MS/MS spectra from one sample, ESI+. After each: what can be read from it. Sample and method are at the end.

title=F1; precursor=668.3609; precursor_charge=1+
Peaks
167.081 53 C8H11N2O2+ | 184.108 102 C8H14N3O2+ | 195.076 64 C9H11N2O3+ | 201.123 91 C9H17N2O3+ |
212.102 563 C9H14N3O3+ | 213.105 56 | 229.154 1000 C11H21N2O3+ | 230.157 126 |
309.147 63 C20H21O3+ | 326.171 62 | 343.197 76 C15H27N4O5+ | 423.224 43 |
440.250 353 | 441.252 89
//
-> Likely formula C30H49N7O10 ([M+H]+, ion C30H50N7O10+). Estimated probability 1.00. It comes off at 274 s.

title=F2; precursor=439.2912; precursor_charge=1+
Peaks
98.059 20 | 116.070 125 C5H10NO2+ | 126.054 27 | 183.148 1000 C10H19N2O+ |
184.152 112 | 211.143 986 C11H19N2O2+ | 212.147 121 | 229.154 200 C11H21N2O3+ |
230.157 22 | 324.227 110 C17H30N3O3+ | 325.230 15 | 326.207 85 |
327.210 16 | 439.292 59 C22H39N4O5+ precursor
//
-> Likely formula C22H38N4O5 ([M+H]+, ion C22H39N4O5+). Class: Polypeptides. Estimated probability 0.97. It comes off at 275 s.
Ranked candidates for C22H38N4O5 [M+H]+: CC(C)CC(N)C(=O)N1CCCC1C(=O)NC(CC(C)C)C(=O)N1CCCC1C(=O)O (in silico), p=0.07; CCC(C)C(N)C(=O)N1CCCC1C(=O)NC(CC(C)C)C(=O)N1CCCC1C(=O)O (in silico), p=0.04; CCC(C)C(NC(=O)C1CCCN1C(=O)C(N)CC(C)C)C(=O)N1CCCC1C(=O)O (in silico), p=0.03; other, p=0.86

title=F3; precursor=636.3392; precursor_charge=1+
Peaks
116.070 105 C5H10NO2+ | 120.080 131 C8H10N+ | 136.075 88 C8H10NO+ | 183.148 66 C10H19N2O+ |
211.144 71 C11H19N2O2+ | 229.154 88 C11H21N2O3+ | 233.128 1000 C13H17N2O2+ | 233.164 187 C14H21N2O+ |
234.131 142 | 261.124 571 C17H15N3+• | 261.158 127 C15H21N2O2+ | 262.126 94 |
279.134 199 C14H19N2O4+ | 376.186 208
//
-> Likely formula C34H45N5O7 ([M+H]+, ion C34H46N5O7+). Estimated probability 0.99. It comes off at 287 s.
Ranked candidates for C34H45N5O7 [M+H]+: CCC(C)C(NC(=O)C(N)Cc1ccccc1)C(=O)N1CCCC1C(=O)NC(Cc1ccc(O)cc1)C(=O)N1CCCC1C(=O)O (in silico), p=0.07; CC(C)CC(NC(=O)C(N)Cc1ccccc1)C(=O)N1CCCC1C(=O)NC(Cc1ccc(O)cc1)C(=O)N1CCCC1C(=O)O (in silico), p=0.05; other, p=0.88

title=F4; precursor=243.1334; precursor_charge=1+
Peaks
98.986 69 | 103.055 108 | 129.066 350 C5H9N2O2+ | 132.101 509 C6H14NO2+ |
139.082 97 | 152.103 104 | 167.070 83 C9H11O3+ (C2H8N2O lost) | 170.133 69 |
182.092 84 | 185.066 79 | 187.123 67 | 196.117 119 |
197.128 1000 C10H17N2O2+ (CH2O2 lost) | 198.132 188
//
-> Likely formula C11H18N2O4 ([M+H]+, ion C11H19N2O4+). Estimated probability 0.95. It comes off at 294 s.
Ranked candidates for C11H18N2O4 [M+H]+: Pyroglutamylleucine, CC(C)CC(NC(=O)C1CCC(=O)N1)C(=O)O, p=0.20; PyroglutamylIsoleucine, CCC(C)C(NC(=O)C1CCC(=O)N1)C(=O)O, p=0.12; other, p=0.68

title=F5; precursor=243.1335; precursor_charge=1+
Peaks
129.065 68 C5H9N2O2+ | 130.049 80 C5H8NO3+ | 132.101 868 C6H14NO2+ | 133.105 100 |
152.107 274 | 153.061 67 | 154.073 289 C7H10N2O2+• | 160.110 67 |
172.110 77 | 173.069 51 | 180.099 77 | 197.128 1000 C10H17N2O2+ (CH2O2 lost) |
198.109 52 | 198.130 101
//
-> Ion formula C11H19N2O4+; adduct and structure open. Estimated probability 1.00. It comes off at 301 s.
Ranked candidates for C11H18N2O4 [M+H]+: Pyroglutamylleucine, CC(C)CC(NC(=O)C1CCC(=O)N1)C(=O)O, p=0.25; other, p=0.75

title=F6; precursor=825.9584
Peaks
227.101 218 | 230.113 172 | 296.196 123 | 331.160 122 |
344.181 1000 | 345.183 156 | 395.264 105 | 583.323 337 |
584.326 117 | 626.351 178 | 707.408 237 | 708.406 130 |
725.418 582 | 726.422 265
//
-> Unassigned. It comes off at 311 s.

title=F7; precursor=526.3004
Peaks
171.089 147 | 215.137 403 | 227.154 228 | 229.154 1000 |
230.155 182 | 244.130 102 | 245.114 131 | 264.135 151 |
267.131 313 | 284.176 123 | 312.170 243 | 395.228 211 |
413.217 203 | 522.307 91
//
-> No confident match or formula. It comes off at 336 s.

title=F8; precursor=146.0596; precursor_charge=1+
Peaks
117.057 801 C8H7N+• | 118.064 1000 C8H8N+ (CO lost) | 119.068 150 | 120.070 11 |
128.046 17 | 146.063 12
//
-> Ion formula C9H8NO+; adduct and structure open. Estimated probability 1.00. It comes off at 340 s.

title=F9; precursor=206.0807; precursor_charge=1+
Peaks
103.054 126 C8H7+ | 117.056 126 C8H7N+• | 118.064 691 C8H8N+ (*c1c[nH]c2ccccc12) | 120.080 248 |
130.065 1000 C9H8N+ indolylmethyl (quinolinium) | 131.068 206 | 132.080 245 C9H10N+ (*Cc1c[nH]c2ccccc12) | 142.065 231 C10H8N+ (CH2O2 + H2O lost) |
143.072 249 C10H9N+• | 144.080 110 C10H10N+ (CH2O3 lost) | 146.060 233 | 160.074 102 C10H10NO+ (CH2O2 lost) |
170.059 406 C11H8NO+ (2 H2O lost) | 188.069 152
//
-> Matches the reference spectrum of Indolelactic acid. Formula C11H11NO3, ion [M+H]+, structure O=C(O)C(O)Cc1c[nH]c2ccccc12. It comes off at 352 s.

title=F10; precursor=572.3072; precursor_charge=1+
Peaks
129.103 25 | 183.149 76 C10H19N2O+ | 197.092 683 C9H13N2O3+ | 198.094 55 |
213.087 31 | 217.133 332 C13H17N2O+ | 218.136 46 | 229.154 1000 C11H21N2O3+ |
230.114 63 | 230.157 183 | 245.127 39 | 284.129 29 |
316.165 106 | 344.162 56
//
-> Likely formula C29H41N5O7 ([M+H]+, ion C29H42N5O7+). Estimated probability 0.96. It comes off at 355 s.

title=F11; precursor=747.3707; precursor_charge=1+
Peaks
116.069 40 | 136.076 49 C8H10NO+ | 229.154 68 C11H21N2O3+ | 233.128 1000 C13H17N2O2+ |
234.132 156 | 244.129 50 C10H18N3O4+ | 261.123 478 C14H17N2O3+ | 262.126 85 |
279.133 76 | 372.193 93 | 376.186 272 C19H26N3O5+ | 377.191 54 |
469.245 116 | 470.248 34
//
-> Likely formula C39H50N6O9 ([M+H]+, ion C39H51N6O9+). Estimated probability 0.96. It comes off at 355 s.

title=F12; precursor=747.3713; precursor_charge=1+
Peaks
116.070 45 C5H10NO2+ | 136.076 38 | 229.155 60 | 233.128 1000 C13H17N2O2+ |
234.130 109 | 244.127 38 | 245.115 33 | 261.123 479 |
262.126 57 | 279.133 80 | 372.191 86 C20H26N3O4+ | 376.186 223 C19H26N3O5+ |
377.187 47 | 469.244 78
//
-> Likely formula C39H50N6O9 ([M+H]+, ion C39H51N6O9+). Class: Polypeptides. Estimated probability 0.96. It comes off at 356 s.

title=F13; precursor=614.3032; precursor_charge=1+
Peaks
102.055 216 C4H8NO2+ | 132.101 137 C6H14NO2+ | 197.128 1000 C10H17N2O2+ | 198.132 101 |
225.123 438 C11H17N2O3+ | 229.155 119 C11H21N2O3+ | 231.096 96 C9H15N2O5+ | 241.082 474 C10H13N2O5+ |
243.133 607 C11H19N2O4+ | 259.092 363 C10H15N2O6+ | 261.145 94 | 326.171 101 |
354.166 376 | 355.169 83
//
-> Ion formula C27H44N5O11+; adduct and structure open. Estimated probability 0.91. It comes off at 363 s.

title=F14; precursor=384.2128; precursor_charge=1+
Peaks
127.085 26 | 142.086 118 C7H12NO2+ | 165.066 39 | 169.132 93 C9H17N2O+ |
170.080 110 C8H12NO3+ | 182.050 45 | 194.050 30 | 215.138 1000 C10H19N2O3+ |
216.140 70 | 221.085 25 | 239.096 27 | 239.134 30 |
267.133 300 C13H19N2O4+ | 268.134 33
//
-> Likely formula C18H29N3O6 ([M+H]+, ion C18H30N3O6+). Estimated probability 0.96. It comes off at 386 s.

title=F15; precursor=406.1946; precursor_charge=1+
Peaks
138.059 12 | 210.074 47 C8H13NNaO4+ | 237.123 65 | 289.121 13 |
294.143 14 | 306.144 15 | 307.125 1000 C13H20N2NaO5+ (C5H9NO lost) | 308.129 133 |
309.134 18 | 360.190 11 | 406.195 568 C18H29N3NaO6+ precursor
//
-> Likely formula C18H29N3O6 ([M+Na]+, ion C18H29N3NaO6+). Estimated probability 0.99. It comes off at 386 s.

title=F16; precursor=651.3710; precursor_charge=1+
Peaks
130.050 24 | 147.076 199 C5H11N2O3+ | 169.132 23 | 184.132 15 |
227.103 83 | 229.153 12 | 244.129 1000 | 245.133 125 |
246.134 10 | 284.123 11 | 309.181 237 | 310.183 40 |
408.247 14
//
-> Ion formula C31H51N6O9+; adduct and structure open. Estimated probability 0.95. It comes off at 412 s.

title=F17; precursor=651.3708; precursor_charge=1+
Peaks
130.047 29 | 147.076 194 C5H11N2O3+ | 148.077 14 | 169.132 12 |
184.133 15 | 226.117 12 | 227.102 71 C10H15N2O4+ | 229.155 22 |
244.128 1000 C10H18N3O4+ | 245.132 130 | 246.132 14 | 309.179 239 |
310.184 30 | 408.246 19
//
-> Ion formula C31H51N6O9+; adduct and structure open. Estimated probability 0.95. It comes off at 414 s.

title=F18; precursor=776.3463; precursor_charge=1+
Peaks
136.075 171 C8H10NO+ | 159.076 206 C6H11N2O3+ | 197.129 115 | 203.102 1000 |
204.104 137 | 225.120 149 | 229.156 124 C14H19N3+• | 230.113 84 |
340.149 119 | 366.166 136 | 383.193 221 | 411.188 603 |
412.193 155 | 546.258 68
//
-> Likely formula C35H49N7O13 ([M+H]+, ion C35H50N7O13+). Estimated probability 0.92. It comes off at 422 s.
Ranked candidates for C35H49N7O13 [M+H]+: CC(C)CC(NC(=O)C1CCC(=O)N1)C(=O)NC(CC(=O)O)C(=O)NC(C)C(=O)NC(Cc1ccc(O)cc1)C(=O)N1CCCC1C(=O)NC(CO)C(=O)O (in silico), p=0.10; other, p=0.90

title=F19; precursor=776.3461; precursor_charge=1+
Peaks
136.075 165 C8H10NO+ | 159.076 176 C6H11N2O3+ | 197.128 89 C10H17N2O2+ | 203.102 1000 C8H15N2O4+ |
204.104 104 | 225.123 129 C11H17N2O3+ | 340.150 124 | 365.181 55 C17H25N4O5+ |
366.165 176 | 383.191 224 | 384.191 53 | 411.186 716 C18H27N4O7+ |
412.189 154 | 574.250 74
//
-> Likely formula C35H49N7O13 ([M+H]+, ion C35H50N7O13+). Class: Polypeptides. Estimated probability 0.95. It comes off at 427 s.
Ranked candidates for C35H49N7O13 [M+H]+: CC(C)CC(NC(=O)C1CCC(=O)N1)C(=O)NC(CC(=O)O)C(=O)NC(C)C(=O)NC(Cc1ccc(O)cc1)C(=O)N1CCCC1C(=O)NC(CO)C(=O)O (in silico), p=0.10; other, p=0.90

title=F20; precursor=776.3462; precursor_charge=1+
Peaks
136.075 182 C8H10NO+ | 159.077 180 | 197.128 88 C10H17N2O2+ | 203.102 1000 |
204.106 106 | 225.123 120 C11H17N2O3+ | 340.151 136 C16H18N7O2+ | 365.182 53 |
366.167 157 | 383.192 320 | 384.195 66 | 411.188 759 |
412.191 165 | 574.250 71
//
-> Likely formula C35H49N7O13 ([M+H]+, ion C35H50N7O13+). Estimated probability 0.95. It comes off at 428 s.
Ranked candidates for C35H49N7O13 [M+H]+: CC(C)CC(NC(=O)C1CCC(=O)N1)C(=O)NC(CC(=O)O)C(=O)NC(C)C(=O)NC(Cc1ccc(O)cc1)C(=O)N1CCCC1C(=O)NC(CO)C(=O)O (in silico), p=0.10; other, p=0.90

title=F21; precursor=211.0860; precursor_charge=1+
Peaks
140.047 18 | 142.064 15 | 167.059 103 C11H7N2+ (C2H4O lost) | 168.067 51 |
169.075 739 C11H9N2+ (C2H2O lost) | 170.077 106 | 183.055 27 | 185.070 116 C11H9N2O+ (C2H2 lost) |
186.073 17 | 192.068 74 | 193.075 836 C13H9N2+ (H2O lost) | 194.078 141 |
195.086 19 | 211.086 1000 C13H11N2O+ precursor
//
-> [M+H]+ of 1-acetyl beta carboline (C13H10N2O); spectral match. [nH]1c2ccccc2c2ccnc(C(C)=O)c12. It comes off at 436 s.

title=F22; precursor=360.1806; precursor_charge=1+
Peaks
155.073 303 C11H9N+• | 156.081 431 C11H10N+ | 168.081 379 C12H10N+ | 170.096 307 C12H12N+ |
182.097 374 C13H12N+ | 185.083 222 C12H11NO+• | 214.085 413 C13H12NO2+ | 224.143 308 C16H18N+ |
254.152 408 C17H20NO+ | 258.146 251 | 270.149 1000 C17H20NO2+ (C3H6O3 lost) | 282.148 340 C18H20NO2+ (C2H6O3 lost) |
296.164 278 C19H22NO2+ (CH2O2 + H2O lost) | 300.160 548
//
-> Likely formula C20H25NO5 ([M+H]+, ion C20H26NO5+). Estimated probability 0.90. It comes off at 443 s.

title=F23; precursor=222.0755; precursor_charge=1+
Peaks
103.055 169 | 105.069 239 C8H9+ | 106.070 113 | 130.062 461 |
131.072 493 C9H9N+• | 148.074 112 | 149.023 112 C8H5O3+ (C3H7NO lost) | 149.059 122 C9H9O2+ (C2H3NO2 lost) |
158.059 123 C10H8NO+ (CH2O2 + H2O lost) | 176.070 1000 C10H10NO2+ (CH2O2 lost) | 177.070 146 | 194.080 163 C10H12NO3+ (CO lost) |
204.063 246 | 222.074 503 C11H12NO4+ precursor
//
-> Likely formula C11H11NO4 ([M+H]+, ion C11H12NO4+). Estimated probability 0.96. It comes off at 460 s.

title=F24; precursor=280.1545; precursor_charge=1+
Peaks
103.053 117 C8H7+ | 118.041 75 | 120.081 1000 C8H10N+ | 121.082 132 |
131.045 66 | 134.032 71 | 164.043 75 | 165.044 66 |
166.086 101 C9H12NO2+ | 180.040 568 | 190.027 105 | 208.035 209 |
233.069 114 | 234.145 65
//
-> Ion formula C15H22NO4+; adduct and structure open. Class: Carboxylic acids and derivatives. Estimated probability 0.95. It comes off at 466 s.

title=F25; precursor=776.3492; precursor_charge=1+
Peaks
136.075 182 C8H10NO+ | 159.077 97 | 197.130 102 | 203.103 1000 C9H11N6+ |
204.106 106 | 225.121 225 C9H15N5O2+• | 226.131 93 | 245.114 127 C11H13N6O+ |
340.150 134 | 365.181 144 | 383.189 157 C16H31O10+ | 411.189 576 C23H27N2O5+ |
412.191 250 | 546.261 82
//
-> Likely formula C35H49N7O13 ([M+H]+, ion C35H50N7O13+). Estimated probability 0.91. It comes off at 467 s.
Ranked candidates for C35H49N7O13 [M+H]+: CC(C)CC(NC(=O)C1CCC(=O)N1)C(=O)NC(CC(=O)O)C(=O)NC(C)C(=O)NC(Cc1ccc(O)cc1)C(=O)N1CCCC1C(=O)NC(CO)C(=O)O (in silico), p=0.10; other, p=0.90

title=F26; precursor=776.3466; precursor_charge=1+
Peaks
136.075 298 C8H10NO+ | 159.075 145 C6H11N2O3+ | 197.128 184 C10H17N2O2+ | 203.102 1000 |
225.122 180 C11H17N2O3+ | 229.151 114 | 230.113 98 | 261.125 124 |
340.149 186 | 366.161 177 C12H24N5O8+ | 383.194 162 C22H27N2O4+ | 411.190 854 |
412.188 118 | 546.253 86
//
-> Likely formula C35H49N7O13 ([M+H]+, ion C35H50N7O13+). Estimated probability 0.92. It comes off at 468 s.
Ranked candidates for C35H49N7O13 [M+H]+: CC(C)CC(NC(=O)C1CCC(=O)N1)C(=O)NC(CC(=O)O)C(=O)NC(C)C(=O)NC(Cc1ccc(O)cc1)C(=O)N1CCCC1C(=O)NC(CO)C(=O)O (in silico), p=0.10; other, p=0.90

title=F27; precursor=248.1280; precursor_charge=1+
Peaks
103.054 224 C8H7+ | 107.049 215 C7H7O+ | 110.059 203 C6H8NO+ | 120.078 192 |
124.086 423 | 128.060 154 C10H8+• | 148.086 145 | 160.111 1000 C11H14N+ (C3H4O3 lost) |
161.115 137 | 184.113 343 | 201.137 121 | 202.121 593 C13H16NO+ (CH2O2 lost) |
203.124 94 | 206.117 149 C12H16NO2+ (C2H2O lost)
//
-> Likely formula C14H17NO3 ([M+H]+, ion C14H18NO3+). Estimated probability 0.96. It comes off at 472 s.
Ranked candidates for C14H17NO3 [M+H]+: 2-(4-oxopent-2-en-2-ylamino)-3-phenylpropanoic acid, CC(=O)C=C(C)NC(Cc1ccccc1)C(=O)O, p=0.45; other, p=0.55

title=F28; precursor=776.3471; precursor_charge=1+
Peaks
136.075 274 C8H10NO+ | 159.076 236 C6H11N2O3+ | 197.130 168 | 203.102 1000 |
204.108 120 | 225.122 75 C11H17N2O3+ | 229.153 95 | 244.127 118 C8H16N6O3+• |
340.152 199 C20H22NO4+ | 366.166 220 | 383.191 326 | 411.188 735 |
412.193 187 | 546.254 124
//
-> Likely formula C35H49N7O13 ([M+H]+, ion C35H50N7O13+). Estimated probability 0.92. It comes off at 474 s.
Ranked candidates for C35H49N7O13 [M+H]+: CC(C)CC(NC(=O)C1CCC(=O)N1)C(=O)NC(CC(=O)O)C(=O)NC(C)C(=O)NC(Cc1ccc(O)cc1)C(=O)N1CCCC1C(=O)NC(CO)C(=O)O (in silico), p=0.10; other, p=0.90

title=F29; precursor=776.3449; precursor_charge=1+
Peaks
136.074 240 C6H8N4+• | 159.077 195 | 187.070 59 C7H11N2O4+ | 197.128 179 C10H17N2O2+ |
203.102 1000 C8H15N2O4+ | 204.104 120 | 225.125 193 C14H15N3+• | 229.154 83 C11H21N2O3+ |
340.146 210 | 366.166 138 | 383.194 190 C22H27N2O4+ | 411.188 594 |
412.188 160 C27H26NO3+ | 574.247 111
//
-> Likely formula C35H49N7O13 ([M+H]+, ion C35H50N7O13+). Estimated probability 0.93. It comes off at 477 s.
Ranked candidates for C35H49N7O13 [M+H]+: CC(C)CC(NC(=O)C1CCC(=O)N1)C(=O)NC(CC(=O)O)C(=O)NC(C)C(=O)NC(Cc1ccc(O)cc1)C(=O)N1CCCC1C(=O)NC(CO)C(=O)O (in silico), p=0.10; other, p=0.90

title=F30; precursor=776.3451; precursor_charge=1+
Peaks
136.074 226 C8H10NO+ | 159.076 215 C6H11N2O3+ | 197.128 88 C10H17N2O2+ | 203.102 1000 |
204.103 88 | 225.124 132 C14H15N3+• | 340.151 181 C16H18N7O2+ | 365.182 87 |
366.159 146 | 383.192 218 | 411.186 735 | 412.188 142 |
546.255 65 | 574.245 69
//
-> Likely formula C35H49N7O13 ([M+H]+, ion C35H50N7O13+). Estimated probability 0.93. It comes off at 479 s.
Ranked candidates for C35H49N7O13 [M+H]+: CC(C)CC(NC(=O)C1CCC(=O)N1)C(=O)NC(CC(=O)O)C(=O)NC(C)C(=O)NC(Cc1ccc(O)cc1)C(=O)N1CCCC1C(=O)NC(CO)C(=O)O (in silico), p=0.10; other, p=0.90

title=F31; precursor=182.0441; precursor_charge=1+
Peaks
108.043 768 C6H6NO+ (C2H2O3 lost) | 109.049 49 | 118.026 64 | 119.048 30 |
126.055 58 C6H8NO2+ (C2O2 lost) | 127.039 19 | 128.058 22 | 136.039 769 C7H6NO2+ (CH2O2 lost) |
137.042 93 | 154.049 1000 C7H8NO3+ (CO lost) | 155.052 82 | 156.055 24
//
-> Likely formula C8H7NO4 ([M+H]+, ion C8H8NO4+). Estimated probability 0.94. It comes off at 507 s.

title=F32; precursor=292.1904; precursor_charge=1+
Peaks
103.053 116 | 120.081 1000 C8H10N+ | 125.106 83 | 130.064 423 C9H8N+ |
137.069 95 | 148.072 93 | 158.060 771 C10H8NO+ | 160.074 131 C10H10NO+ |
166.083 132 | 201.100 553 | 202.092 126 | 247.111 136 |
247.141 89 | 249.158 214
//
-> Likely formula C17H25NO3 ([M+H]+, ion C17H26NO3+). Estimated probability 0.92. It comes off at 514 s.
Ranked candidates for C17H25NO3 [M+H]+: Phe-C8:0, CCCCCCCC(=O)NC(Cc1ccccc1)C(=O)O, p=0.20; other, p=0.80

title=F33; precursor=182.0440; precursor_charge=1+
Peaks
98.983 14 | 108.044 671 C6H6NO+ (C2H2O3 lost) | 109.045 39 | 118.029 67 C7H4NO+ (CH2O2 + H2O lost) |
126.053 42 | 135.092 18 | 136.039 743 C7H6NO2+ (CH2O2 lost) | 137.042 87 |
141.087 15 | 154.049 1000 C7H8NO3+ (CO lost) | 155.054 74 | 156.055 35 |
164.092 12 | 182.043 40 C8H8NO4+ precursor
//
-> Likely formula C8H7NO4 ([M+H]+, ion C8H8NO4+). Estimated probability 0.94. It comes off at 540 s.

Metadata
Source: Cutibacterium acnes
Mass spectrometer: maXis
Study design: Cutibacterium acnes and Staphylococcus aureus skin bacteria were grown alone and together in BHI medium under anaerobic conditions for several days. Culture supernatants were profiled by LC-MS/MS to find metabolites changed by coculture, alongside medium and analysis blanks.
Medium: BHI broth, anaerobic
Time: day 7
Extract: methanol-water (4:1)
Strain: KPA171202
Treatment: monoculture
Material: culture supernatant
Data set: C.acnes and S.aureus BHI coculture
